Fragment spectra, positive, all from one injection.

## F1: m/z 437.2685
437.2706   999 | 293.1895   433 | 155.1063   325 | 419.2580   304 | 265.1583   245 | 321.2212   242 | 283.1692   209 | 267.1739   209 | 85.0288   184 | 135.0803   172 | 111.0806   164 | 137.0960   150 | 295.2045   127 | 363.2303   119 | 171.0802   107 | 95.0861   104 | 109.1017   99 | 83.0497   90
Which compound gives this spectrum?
The ion is C28H37O4+. Retention time: 14.9 min.
Fragment ions: m/z 437.2706 C28H37O4+ (precursor); m/z 419.2580 C28H35O3+ (loss of H2O); m/z 321.2212 C23H29O+; m/z 293.1895 C21H25O+; m/z 283.1692 C19H23O2+; m/z 267.1739 C19H23O+; m/z 265.1583 C19H21O+; m/z 171.0802 C12H11O+; m/z 155.1063 C9H15O2+; m/z 137.0960 C9H13O+; m/z 135.0803 C9H11O+; m/z 111.0806 C7H11O+; m/z 109.1017 C8H13+; m/z 95.0861 C7H11+; m/z 85.0288 C4H5O2+; m/z 83.0497 C5H7O+

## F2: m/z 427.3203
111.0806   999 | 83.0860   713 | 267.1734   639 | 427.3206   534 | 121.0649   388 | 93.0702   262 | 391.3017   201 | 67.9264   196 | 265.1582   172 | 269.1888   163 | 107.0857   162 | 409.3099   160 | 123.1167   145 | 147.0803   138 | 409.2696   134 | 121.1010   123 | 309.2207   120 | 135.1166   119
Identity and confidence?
The ion is C28H43O3+. Likely class: Steroids and steroid derivatives. Retention time: 15.0 min.
Fragment ions: m/z 427.3206 C28H43O3+ (precursor); m/z 409.3099 C28H41O2+ (loss of H2O); m/z 309.2207 C22H29O+; m/z 267.1734 C19H23O+; m/z 147.0803 C10H11O+; m/z 135.1166 C10H15+; m/z 123.1167 C9H15+; m/z 121.0649 C8H9O+; m/z 111.0806 C7H11O+; m/z 107.0857 C8H11+; m/z 93.0702 C7H9+; m/z 83.0860 C6H11+

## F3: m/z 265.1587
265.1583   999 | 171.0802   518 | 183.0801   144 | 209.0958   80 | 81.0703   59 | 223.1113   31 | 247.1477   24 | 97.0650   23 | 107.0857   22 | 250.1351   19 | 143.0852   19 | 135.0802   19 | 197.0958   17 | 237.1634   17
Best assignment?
The ion is C19H21O+. Likely class: Steroids and steroid derivatives. Possibly an in-source product of F1. Retention time: 15.0 min.
Fragment ions: m/z 265.1583 C19H21O+ (precursor); m/z 247.1477 C19H19+ (loss of H2O); m/z 223.1113 C16H15O+ (loss of C3H6); m/z 209.0958 C15H13O+ (loss of C4H8); m/z 183.0801 C13H11O+ (loss of C6H10); m/z 171.0802 C12H11O+ (loss of C7H10); m/z 107.0857 C8H11+; m/z 97.0650 C6H9O+; m/z 81.0703 C6H9+

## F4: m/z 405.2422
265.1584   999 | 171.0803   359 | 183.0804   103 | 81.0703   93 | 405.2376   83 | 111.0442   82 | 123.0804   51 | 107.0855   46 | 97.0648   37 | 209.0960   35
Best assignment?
Tentative composition C27H33O3+. Retention time: 15.0 min.
Fragment ions: m/z 405.2376 C27H33O3+ (precursor); m/z 265.1584 C19H21O+; m/z 183.0804 C13H11O+; m/z 171.0803 C12H11O+; m/z 123.0804 C8H11O+; m/z 111.0442 C6H7O2+; m/z 107.0855 C8H11+; m/z 81.0703 C6H9+

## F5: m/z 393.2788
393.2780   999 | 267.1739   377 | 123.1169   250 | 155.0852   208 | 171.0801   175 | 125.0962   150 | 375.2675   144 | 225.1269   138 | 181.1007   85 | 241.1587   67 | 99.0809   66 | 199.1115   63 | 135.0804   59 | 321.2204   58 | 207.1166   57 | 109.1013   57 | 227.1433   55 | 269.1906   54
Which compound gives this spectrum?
The ion is C27H37O2+. Retention time: 15.1 min.
Fragment ions: m/z 393.2780 C27H37O2+ (precursor); m/z 375.2675 C27H35O+ (loss of H2O); m/z 321.2204 C23H29O+ (loss of C4H8O); m/z 269.1906 C19H25O+; m/z 267.1739 C19H23O+; m/z 241.1587 C17H21O+; m/z 227.1433 C16H19O+; m/z 225.1269 C16H17O+; m/z 207.1166 C16H15+; m/z 199.1115 C14H15O+; m/z 181.1007 C14H13+; m/z 171.0801 C12H11O+; m/z 155.0852 C12H11+; m/z 135.0804 C9H11O+; m/z 125.0962 C8H13O+; m/z 123.1169 C9H15+; m/z 109.1013 C8H13+; m/z 99.0809 C6H11O+

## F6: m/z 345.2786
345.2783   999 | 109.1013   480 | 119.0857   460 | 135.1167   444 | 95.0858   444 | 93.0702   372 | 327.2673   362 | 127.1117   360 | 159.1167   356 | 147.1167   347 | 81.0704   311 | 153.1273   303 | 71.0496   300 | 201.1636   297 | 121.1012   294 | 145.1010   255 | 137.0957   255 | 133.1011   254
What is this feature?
The ion is C23H37O2+. Retention time: 15.1 min.
Fragment ions: m/z 345.2783 C23H37O2+ (precursor); m/z 327.2673 C23H35O+ (loss of H2O); m/z 201.1636 C15H21+; m/z 159.1167 C12H15+; m/z 153.1273 C10H17O+; m/z 147.1167 C11H15+; m/z 145.1010 C11H13+; m/z 137.0957 C9H13O+; m/z 135.1167 C10H15+; m/z 133.1011 C10H13+; m/z 127.1117 C8H15O+; m/z 119.0857 C9H11+; m/z 109.1013 C8H13+; m/z 95.0858 C7H11+; m/z 93.0702 C7H9+; m/z 81.0704 C6H9+; m/z 71.0496 C4H7O+

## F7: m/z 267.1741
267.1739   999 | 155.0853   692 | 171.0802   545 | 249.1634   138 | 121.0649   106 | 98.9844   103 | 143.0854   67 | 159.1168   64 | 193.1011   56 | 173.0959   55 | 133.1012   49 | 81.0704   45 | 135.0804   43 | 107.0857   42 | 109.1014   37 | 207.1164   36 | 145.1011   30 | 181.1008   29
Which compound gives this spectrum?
The ion is C19H23O+. Likely class: Steroids and steroid derivatives. Possibly an in-source product of F5. Retention time: 15.1 min.
Fragment ions: m/z 267.1739 C19H23O+ (precursor); m/z 249.1634 C19H21+ (loss of H2O); m/z 207.1164 C16H15+ (loss of C3H8O); m/z 193.1011 C15H13+ (loss of C4H10O); m/z 181.1008 C14H13+ (loss of C5H10O); m/z 173.0959 C12H13O+ (loss of C7H10); m/z 171.0802 C12H11O+ (loss of C7H12); m/z 159.1168 C12H15+; m/z 155.0853 C12H11+; m/z 145.1011 C11H13+; m/z 143.0854 C11H11+; m/z 135.0804 C9H11O+; m/z 133.1012 C10H13+; m/z 121.0649 C8H9O+; m/z 109.1014 C8H13+; m/z 107.0857 C8H11+; m/z 81.0704 C6H9+

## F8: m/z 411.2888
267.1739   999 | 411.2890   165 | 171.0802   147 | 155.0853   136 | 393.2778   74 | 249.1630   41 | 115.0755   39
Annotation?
The ion is C27H39O3+. Retention time: 15.2 min.
Fragment ions: m/z 411.2890 C27H39O3+ (precursor); m/z 393.2778 C27H37O2+ (loss of H2O); m/z 267.1739 C19H23O+; m/z 249.1630 C19H21+; m/z 171.0802 C12H11O+; m/z 155.0853 C12H11+

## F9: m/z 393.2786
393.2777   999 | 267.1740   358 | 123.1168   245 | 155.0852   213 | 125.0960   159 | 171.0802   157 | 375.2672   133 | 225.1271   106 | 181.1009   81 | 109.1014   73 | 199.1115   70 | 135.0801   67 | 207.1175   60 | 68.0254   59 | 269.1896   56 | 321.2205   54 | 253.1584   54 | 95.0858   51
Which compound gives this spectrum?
The ion is C27H37O2+. Retention time: 15.3 min.
Fragment ions: m/z 393.2777 C27H37O2+ (precursor); m/z 375.2672 C27H35O+ (loss of H2O); m/z 321.2205 C23H29O+ (loss of C4H8O); m/z 269.1896 C19H25O+; m/z 267.1740 C19H23O+; m/z 253.1584 C18H21O+; m/z 225.1271 C16H17O+; m/z 207.1175 C16H15+; m/z 199.1115 C14H15O+; m/z 181.1009 C14H13+; m/z 171.0802 C12H11O+; m/z 155.0852 C12H11+; m/z 135.0801 C9H11O+; m/z 125.0960 C8H13O+; m/z 123.1168 C9H15+; m/z 109.1014 C8H13+; m/z 95.0858 C7H11+

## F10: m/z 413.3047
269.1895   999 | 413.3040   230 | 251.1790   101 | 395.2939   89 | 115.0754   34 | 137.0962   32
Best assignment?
The ion is C27H41O3+. Retention time: 15.3 min.
Fragment ions: m/z 413.3040 C27H41O3+ (precursor); m/z 395.2939 C27H39O2+ (loss of H2O); m/z 269.1895 C19H25O+; m/z 251.1790 C19H23+

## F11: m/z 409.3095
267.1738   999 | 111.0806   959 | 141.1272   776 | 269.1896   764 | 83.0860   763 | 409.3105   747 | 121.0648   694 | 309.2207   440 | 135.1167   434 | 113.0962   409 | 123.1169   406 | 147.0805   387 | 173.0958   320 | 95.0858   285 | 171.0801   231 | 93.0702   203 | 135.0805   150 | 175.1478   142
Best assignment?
The ion is C28H41O2+. Likely class: Steroids and steroid derivatives. Retention time: 15.3 min.
Fragment ions: m/z 409.3105 C28H41O2+ (precursor); m/z 309.2207 C22H29O+; m/z 269.1896 C19H25O+; m/z 267.1738 C19H23O+; m/z 175.1478 C13H19+; m/z 173.0958 C12H13O+; m/z 171.0801 C12H11O+; m/z 147.0805 C10H11O+; m/z 141.1272 C9H17O+; m/z 135.1167 C10H15+; m/z 135.0805 C9H11O+; m/z 123.1169 C9H15+; m/z 121.0648 C8H9O+; m/z 113.0962 C7H13O+; m/z 111.0806 C7H11O+; m/z 95.0858 C7H11+; m/z 93.0702 C7H9+; m/z 83.0860 C6H11+

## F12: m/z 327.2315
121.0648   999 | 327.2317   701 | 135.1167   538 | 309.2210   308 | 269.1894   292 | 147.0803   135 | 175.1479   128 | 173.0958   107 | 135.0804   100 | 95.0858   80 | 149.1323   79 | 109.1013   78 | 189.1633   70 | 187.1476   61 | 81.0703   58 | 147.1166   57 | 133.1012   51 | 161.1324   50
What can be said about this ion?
The ion is C22H31O2+. Retention time: 15.3 min.
Fragment ions: m/z 327.2317 C22H31O2+ (precursor); m/z 309.2210 C22H29O+ (loss of H2O); m/z 269.1894 C19H25O+ (loss of C3H6O); m/z 189.1633 C14H21+; m/z 187.1476 C14H19+; m/z 175.1479 C13H19+; m/z 173.0958 C12H13O+; m/z 161.1324 C12H17+; m/z 149.1323 C11H17+; m/z 147.1166 C11H15+; m/z 147.0803 C10H11O+; m/z 135.1167 C10H15+; m/z 135.0804 C9H11O+; m/z 133.1012 C10H13+; m/z 121.0648 C8H9O+; m/z 109.1013 C8H13+; m/z 95.0858 C7H11+; m/z 81.0703 C6H9+

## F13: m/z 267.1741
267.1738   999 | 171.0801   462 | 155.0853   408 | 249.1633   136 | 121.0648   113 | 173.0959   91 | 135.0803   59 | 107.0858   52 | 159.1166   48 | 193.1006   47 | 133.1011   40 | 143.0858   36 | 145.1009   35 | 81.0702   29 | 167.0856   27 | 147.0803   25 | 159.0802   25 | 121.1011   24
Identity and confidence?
The ion is C19H23O+. Likely class: Steroids and steroid derivatives. Retention time: 15.3 min.
Fragment ions: m/z 267.1738 C19H23O+ (precursor); m/z 249.1633 C19H21+ (loss of H2O); m/z 193.1006 C15H13+ (loss of C4H10O); m/z 173.0959 C12H13O+ (loss of C7H10); m/z 171.0801 C12H11O+ (loss of C7H12); m/z 167.0856 C13H11+; m/z 159.1166 C12H15+; m/z 159.0802 C11H11O+; m/z 155.0853 C12H11+; m/z 147.0803 C10H11O+; m/z 145.1009 C11H13+; m/z 143.0858 C11H11+; m/z 135.0803 C9H11O+; m/z 133.1011 C10H13+; m/z 121.0648 C8H9O+; m/z 107.0858 C8H11+; m/z 81.0702 C6H9+

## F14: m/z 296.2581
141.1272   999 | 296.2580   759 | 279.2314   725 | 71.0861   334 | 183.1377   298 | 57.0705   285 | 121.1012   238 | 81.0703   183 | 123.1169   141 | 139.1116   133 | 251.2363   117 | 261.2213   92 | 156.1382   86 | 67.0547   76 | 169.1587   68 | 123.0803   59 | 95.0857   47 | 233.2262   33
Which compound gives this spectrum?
The ion is C18H34NO2+. Retention time: 15.3 min.
Fragment ions: m/z 296.2580 C18H34NO2+ (precursor); m/z 279.2314 C18H31O2+ (loss of NH3); m/z 261.2213 C18H29O+ (loss of H2O + NH3); m/z 251.2363 C17H31O+ (loss of CH3NO); m/z 183.1377 C11H19O2+; m/z 169.1587 C11H21O+; m/z 156.1382 C9H18NO+; m/z 141.1272 C9H17O+; m/z 139.1116 C9H15O+; m/z 123.1169 C9H15+; m/z 123.0803 C8H11O+; m/z 95.0857 C7H11+; m/z 81.0703 C6H9+; m/z 71.0861 C5H11+; m/z 67.0547 C5H7+; m/z 57.0705 C4H9+

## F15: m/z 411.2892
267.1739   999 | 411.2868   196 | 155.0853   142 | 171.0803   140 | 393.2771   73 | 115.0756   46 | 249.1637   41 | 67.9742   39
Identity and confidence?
The ion is C27H39O3+. Retention time: 15.4 min.
Fragment ions: m/z 411.2868 C27H39O3+ (precursor); m/z 267.1739 C19H23O+; m/z 249.1637 C19H21+; m/z 171.0803 C12H11O+; m/z 155.0853 C12H11+; m/z 115.0756 C6H11O2+

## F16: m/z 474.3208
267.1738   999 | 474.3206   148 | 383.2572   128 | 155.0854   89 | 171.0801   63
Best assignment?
The ion is C28H44NO5+. Likely class: Steroids and steroid derivatives. Retention time: 15.4 min.
Fragment ions: m/z 474.3206 C28H44NO5+ (precursor); m/z 383.2572 C25H35O3+ (loss of C3H9NO2); m/z 267.1738 C19H23O+; m/z 171.0801 C12H11O+; m/z 155.0854 C12H11+

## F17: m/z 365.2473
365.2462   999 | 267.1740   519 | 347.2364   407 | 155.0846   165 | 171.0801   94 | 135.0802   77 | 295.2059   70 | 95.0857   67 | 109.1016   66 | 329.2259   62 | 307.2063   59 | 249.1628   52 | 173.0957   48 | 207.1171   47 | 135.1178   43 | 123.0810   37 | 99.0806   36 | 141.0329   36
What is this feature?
The ion is C25H33O2+. Retention time: 15.4 min.
Fragment ions: m/z 365.2462 C25H33O2+ (precursor); m/z 347.2364 C25H31O+ (loss of H2O); m/z 329.2259 C25H29+ (loss of 2 H2O); m/z 307.2063 C22H27O+ (loss of C3H6O); m/z 295.2059 C21H27O+ (loss of C4H6O); m/z 267.1740 C19H23O+ (loss of C6H10O); m/z 249.1628 C19H21+; m/z 207.1171 C16H15+; m/z 173.0957 C12H13O+; m/z 171.0801 C12H11O+; m/z 155.0846 C12H11+; m/z 135.1178 C10H15+; m/z 135.0802 C9H11O+; m/z 123.0810 C8H11O+; m/z 109.1016 C8H13+; m/z 99.0806 C6H11O+; m/z 95.0857 C7H11+

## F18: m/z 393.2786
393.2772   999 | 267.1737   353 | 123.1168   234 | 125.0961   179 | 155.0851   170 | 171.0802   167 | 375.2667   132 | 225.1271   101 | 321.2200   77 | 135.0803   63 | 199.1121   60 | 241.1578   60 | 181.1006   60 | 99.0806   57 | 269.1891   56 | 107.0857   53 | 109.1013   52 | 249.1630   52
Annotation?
The ion is C27H37O2+. Retention time: 15.4 min.
Fragment ions: m/z 393.2772 C27H37O2+ (precursor); m/z 269.1891 C19H25O+; m/z 267.1737 C19H23O+; m/z 249.1630 C19H21+; m/z 241.1578 C17H21O+; m/z 225.1271 C16H17O+; m/z 199.1121 C14H15O+; m/z 181.1006 C14H13+; m/z 171.0802 C12H11O+; m/z 155.0851 C12H11+; m/z 135.0803 C9H11O+; m/z 125.0961 C8H13O+; m/z 123.1168 C9H15+; m/z 109.1013 C8H13+; m/z 107.0857 C8H11+; m/z 99.0806 C6H11O+

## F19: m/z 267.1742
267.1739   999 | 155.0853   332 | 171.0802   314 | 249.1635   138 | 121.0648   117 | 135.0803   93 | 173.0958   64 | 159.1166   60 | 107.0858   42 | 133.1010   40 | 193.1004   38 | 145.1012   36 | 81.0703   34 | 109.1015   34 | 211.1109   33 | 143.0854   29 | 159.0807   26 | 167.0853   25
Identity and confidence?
The ion is C19H23O+. May be an in-source fragment. May be an in-source fragment of F18. Retention time: 15.5 min.
Fragment ions: m/z 267.1739 C19H23O+ (precursor); m/z 249.1635 C19H21+ (loss of H2O); m/z 211.1109 C15H15O+ (loss of C4H8); m/z 193.1004 C15H13+ (loss of C4H10O); m/z 173.0958 C12H13O+ (loss of C7H10); m/z 171.0802 C12H11O+ (loss of C7H12); m/z 167.0853 C13H11+; m/z 159.1166 C12H15+; m/z 159.0807 C11H11O+; m/z 155.0853 C12H11+; m/z 145.1012 C11H13+; m/z 143.0854 C11H11+; m/z 135.0803 C9H11O+; m/z 133.1010 C10H13+; m/z 121.0648 C8H9O+; m/z 109.1015 C8H13+; m/z 107.0858 C8H11+; m/z 81.0703 C6H9+

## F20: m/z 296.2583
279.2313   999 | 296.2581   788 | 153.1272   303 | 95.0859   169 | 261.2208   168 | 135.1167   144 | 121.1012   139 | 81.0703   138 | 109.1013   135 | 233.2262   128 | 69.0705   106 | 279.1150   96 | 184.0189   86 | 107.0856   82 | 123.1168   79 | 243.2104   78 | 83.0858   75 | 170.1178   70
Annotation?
The ion is C18H34NO2+. Retention time: 15.5 min.
Fragment ions: m/z 296.2581 C18H34NO2+ (precursor); m/z 279.2313 C18H31O2+ (loss of NH3); m/z 261.2208 C18H29O+ (loss of H2O + NH3); m/z 243.2104 C18H27+ (loss of 2 H2O + NH3); m/z 233.2262 C17H29+ (loss of CH5NO2); m/z 170.1178 C9H16NO2+; m/z 153.1272 C10H17O+; m/z 135.1167 C10H15+; m/z 123.1168 C9H15+; m/z 109.1013 C8H13+; m/z 107.0856 C8H11+; m/z 95.0859 C7H11+; m/z 83.0858 C6H11+; m/z 81.0703 C6H9+; m/z 69.0705 C5H9+

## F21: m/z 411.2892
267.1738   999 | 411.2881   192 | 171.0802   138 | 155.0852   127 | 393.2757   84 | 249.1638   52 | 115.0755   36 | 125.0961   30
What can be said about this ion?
The ion is C27H39O3+. Retention time: 15.6 min.
Fragment ions: m/z 411.2881 C27H39O3+ (precursor); m/z 267.1738 C19H23O+; m/z 249.1638 C19H21+; m/z 171.0802 C12H11O+; m/z 155.0852 C12H11+

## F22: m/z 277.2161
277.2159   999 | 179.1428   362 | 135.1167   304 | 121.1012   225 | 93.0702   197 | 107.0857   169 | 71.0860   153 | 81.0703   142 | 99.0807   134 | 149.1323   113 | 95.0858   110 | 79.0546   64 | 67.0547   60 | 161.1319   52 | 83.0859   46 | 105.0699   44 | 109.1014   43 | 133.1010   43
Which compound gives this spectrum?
The ion is C18H29O2+. Retention time: 15.6 min.
Fragment ions: m/z 277.2159 C18H29O2+ (precursor); m/z 179.1428 C12H19O+ (loss of C6H10O); m/z 161.1319 C12H17+; m/z 149.1323 C11H17+; m/z 135.1167 C10H15+; m/z 133.1010 C10H13+; m/z 109.1014 C8H13+; m/z 107.0857 C8H11+; m/z 105.0699 C8H9+; m/z 99.0807 C6H11O+; m/z 95.0858 C7H11+; m/z 93.0702 C7H9+; m/z 83.0859 C6H11+; m/z 81.0703 C6H9+; m/z 79.0546 C6H7+; m/z 71.0860 C5H11+; m/z 67.0547 C5H7+

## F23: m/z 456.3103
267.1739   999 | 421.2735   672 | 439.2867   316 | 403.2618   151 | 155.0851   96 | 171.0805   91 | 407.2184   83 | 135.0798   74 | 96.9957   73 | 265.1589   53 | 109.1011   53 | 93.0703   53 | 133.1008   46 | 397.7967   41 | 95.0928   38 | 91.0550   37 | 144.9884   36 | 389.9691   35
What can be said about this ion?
Likely formula C28H38O4 ([M+NH4]+, ion C28H42NO4+). Retention time: 15.6 min.
Fragment ions: m/z 421.2735 C28H37O3+ (loss of H2O + NH3); m/z 267.1739 C19H23O+; m/z 265.1589 C19H21O+; m/z 171.0805 C12H11O+; m/z 155.0851 C12H11+; m/z 135.0798 C9H11O+; m/z 133.1008 C10H13+; m/z 109.1011 C8H13+; m/z 93.0703 C7H9+

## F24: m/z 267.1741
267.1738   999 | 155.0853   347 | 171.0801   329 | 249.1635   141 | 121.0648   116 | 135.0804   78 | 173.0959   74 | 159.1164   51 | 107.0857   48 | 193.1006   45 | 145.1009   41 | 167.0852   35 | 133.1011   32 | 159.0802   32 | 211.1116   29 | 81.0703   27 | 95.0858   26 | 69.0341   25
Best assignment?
The ion is C19H23O+. Likely class: Steroids and steroid derivatives. Retention time: 15.7 min.
Fragment ions: m/z 267.1738 C19H23O+ (precursor); m/z 249.1635 C19H21+ (loss of H2O); m/z 211.1116 C15H15O+ (loss of C4H8); m/z 193.1006 C15H13+ (loss of C4H10O); m/z 173.0959 C12H13O+ (loss of C7H10); m/z 171.0801 C12H11O+ (loss of C7H12); m/z 167.0852 C13H11+; m/z 159.1164 C12H15+; m/z 159.0802 C11H11O+; m/z 155.0853 C12H11+; m/z 145.1009 C11H13+; m/z 135.0804 C9H11O+; m/z 133.1011 C10H13+; m/z 121.0648 C8H9O+; m/z 107.0857 C8H11+; m/z 95.0858 C7H11+; m/z 81.0703 C6H9+; m/z 69.0341 C4H5O+

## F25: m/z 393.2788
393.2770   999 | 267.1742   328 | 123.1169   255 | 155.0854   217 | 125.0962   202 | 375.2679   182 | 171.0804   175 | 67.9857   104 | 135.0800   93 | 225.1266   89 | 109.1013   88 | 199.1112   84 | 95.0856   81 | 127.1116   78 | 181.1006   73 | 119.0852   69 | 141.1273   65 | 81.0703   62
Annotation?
The ion is C27H37O2+. Retention time: 15.7 min.
Fragment ions: m/z 393.2770 C27H37O2+ (precursor); m/z 375.2679 C27H35O+ (loss of H2O); m/z 267.1742 C19H23O+; m/z 225.1266 C16H17O+; m/z 199.1112 C14H15O+; m/z 181.1006 C14H13+; m/z 171.0804 C12H11O+; m/z 155.0854 C12H11+; m/z 141.1273 C9H17O+; m/z 135.0800 C9H11O+; m/z 127.1116 C8H15O+; m/z 125.0962 C8H13O+; m/z 123.1169 C9H15+; m/z 119.0852 C9H11+; m/z 109.1013 C8H13+; m/z 95.0856 C7H11+; m/z 81.0703 C6H9+

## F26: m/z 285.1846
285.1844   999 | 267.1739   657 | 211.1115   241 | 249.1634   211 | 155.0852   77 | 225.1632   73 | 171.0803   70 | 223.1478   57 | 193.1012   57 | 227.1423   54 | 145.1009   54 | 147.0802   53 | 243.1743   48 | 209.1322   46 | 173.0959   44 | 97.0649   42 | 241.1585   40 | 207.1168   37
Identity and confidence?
The ion is C19H25O2+. Retention time: 15.7 min.
Fragment ions: m/z 285.1844 C19H25O2+ (precursor); m/z 267.1739 C19H23O+ (loss of H2O); m/z 249.1634 C19H21+ (loss of 2 H2O); m/z 243.1743 C17H23O+ (loss of C2H2O); m/z 241.1585 C17H21O+ (loss of C2H4O); m/z 227.1423 C16H19O+ (loss of C3H6O); m/z 225.1632 C17H21+ (loss of C2H4O2); m/z 223.1478 C17H19+ (loss of C2H6O2); m/z 211.1115 C15H15O+ (loss of C4H10O); m/z 209.1322 C16H17+ (loss of C3H8O2); m/z 207.1168 C16H15+ (loss of C3H10O2); m/z 173.0959 C12H13O+; m/z 171.0803 C12H11O+; m/z 155.0852 C12H11+; m/z 147.0802 C10H11O+; m/z 145.1009 C11H13+; m/z 97.0649 C6H9O+

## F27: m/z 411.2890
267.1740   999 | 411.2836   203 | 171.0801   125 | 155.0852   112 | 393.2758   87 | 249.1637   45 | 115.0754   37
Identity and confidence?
The ion is C27H39O3+. Retention time: 15.7 min.
Fragment ions: m/z 267.1740 C19H23O+; m/z 249.1637 C19H21+; m/z 171.0801 C12H11O+; m/z 155.0852 C12H11+

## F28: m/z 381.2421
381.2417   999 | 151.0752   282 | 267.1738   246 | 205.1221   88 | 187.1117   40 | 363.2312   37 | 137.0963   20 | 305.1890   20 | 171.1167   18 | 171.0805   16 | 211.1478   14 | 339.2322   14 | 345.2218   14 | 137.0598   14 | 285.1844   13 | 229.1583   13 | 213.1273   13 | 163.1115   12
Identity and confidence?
The ion is C25H33O3+. Retention time: 15.8 min.
Fragment ions: m/z 381.2417 C25H33O3+ (precursor); m/z 363.2312 C25H31O2+ (loss of H2O); m/z 345.2218 C25H29O+ (loss of 2 H2O); m/z 339.2322 C23H31O2+ (loss of C2H2O); m/z 305.1890 C22H25O+ (loss of C3H8O2); m/z 285.1844 C19H25O2+ (loss of C6H8O); m/z 267.1738 C19H23O+; m/z 229.1583 C16H21O+; m/z 213.1273 C15H17O+; m/z 211.1478 C16H19+; m/z 205.1221 C13H17O2+; m/z 187.1117 C13H15O+; m/z 171.1167 C13H15+; m/z 171.0805 C12H11O+; m/z 163.1115 C11H15O+; m/z 151.0752 C9H11O2+; m/z 137.0963 C9H13O+; m/z 137.0598 C8H9O2+

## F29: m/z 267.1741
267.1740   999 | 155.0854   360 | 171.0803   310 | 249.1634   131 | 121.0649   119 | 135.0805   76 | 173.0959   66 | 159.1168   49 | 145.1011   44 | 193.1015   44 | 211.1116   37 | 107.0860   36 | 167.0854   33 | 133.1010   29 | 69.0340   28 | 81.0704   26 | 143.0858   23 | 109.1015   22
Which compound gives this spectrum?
The ion is C19H23O+. Likely class: Steroids and steroid derivatives. Possibly an in-source product of F28. Retention time: 15.8 min.
Fragment ions: m/z 267.1740 C19H23O+ (precursor); m/z 249.1634 C19H21+ (loss of H2O); m/z 211.1116 C15H15O+ (loss of C4H8); m/z 193.1015 C15H13+ (loss of C4H10O); m/z 173.0959 C12H13O+ (loss of C7H10); m/z 171.0803 C12H11O+ (loss of C7H12); m/z 167.0854 C13H11+; m/z 159.1168 C12H15+; m/z 155.0854 C12H11+; m/z 145.1011 C11H13+; m/z 143.0858 C11H11+; m/z 135.0805 C9H11O+; m/z 133.1010 C10H13+; m/z 121.0649 C8H9O+; m/z 109.1015 C8H13+; m/z 107.0860 C8H11+; m/z 81.0704 C6H9+; m/z 69.0340 C4H5O+

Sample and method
Sample origin: Solanum capsicoides
MS platform: Q Exactive Plus
Preparation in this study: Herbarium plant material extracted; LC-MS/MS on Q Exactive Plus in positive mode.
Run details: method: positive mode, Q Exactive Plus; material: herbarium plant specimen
Data set: RFA Herbarium Solanum samples 2018
